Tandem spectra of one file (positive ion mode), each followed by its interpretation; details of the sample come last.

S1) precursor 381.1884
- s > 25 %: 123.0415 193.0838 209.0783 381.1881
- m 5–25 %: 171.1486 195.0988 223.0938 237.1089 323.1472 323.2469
Likely formula C18H30O7 ([M+Na]+, ion C18H30NaO7+). Elutes at 8.6 min.
Peak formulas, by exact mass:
- 193.0838 C9H14NaO3+ (loss of C9H16O4)
- 195.0988 C9H16NaO3+ (loss of C9H14O4)
- 209.0783 C9H14NaO4+ (loss of C9H16O3)
- 223.0938 C10H16NaO4+ (loss of C8H14O3)
- 237.1089 C11H18NaO4+ (loss of C7H12O3)
- 323.1472 C15H24NaO6+ (loss of C3H6O)
- 381.1881 C18H30NaO7+ (precursor)

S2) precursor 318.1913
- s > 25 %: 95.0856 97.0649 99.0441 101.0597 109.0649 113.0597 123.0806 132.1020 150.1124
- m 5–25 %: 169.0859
Composition C15H28NO6+; not identified further. Elutes at 8.5 min.
Peak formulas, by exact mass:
- 95.0856 C7H11+
- 97.0649 C6H9O+
- 99.0441 C5H7O2+
- 101.0597 C5H9O2+
- 109.0649 C7H9O+
- 113.0597 C6H9O2+
- 150.1124 C6H16NO3+ (loss of C9H12O3)
- 169.0859 C9H13O3+ (loss of C6H15NO3)

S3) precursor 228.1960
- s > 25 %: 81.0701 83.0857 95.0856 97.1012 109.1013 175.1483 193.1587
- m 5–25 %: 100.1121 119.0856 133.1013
Composition C13H26NO2+; not identified further. Elutes at 8.3 min.
Peak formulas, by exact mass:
- 81.0701 C6H9+ (loss of C7H17NO2)
- 83.0857 C6H11+ (loss of C7H15NO2)
- 95.0856 C7H11+ (loss of C6H15NO2)
- 97.1012 C7H13+ (loss of C6H13NO2)
- 100.1121 C6H14N+ (loss of C7H12O2)
- 109.1013 C8H13+ (loss of C5H13NO2)
- 119.0856 C9H11+ (loss of C4H15NO2)
- 133.1013 C10H13+ (loss of C3H13NO2)
- 175.1483 C13H19+ (loss of 2 H2O + NH3)
- 193.1587 C13H21O+ (loss of H2O + NH3)

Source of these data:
Organism listed for the study: Coral
Acquired on: Q Exactive
Project: Coral Organelles
Tags: Coral, non-targted metabolomics
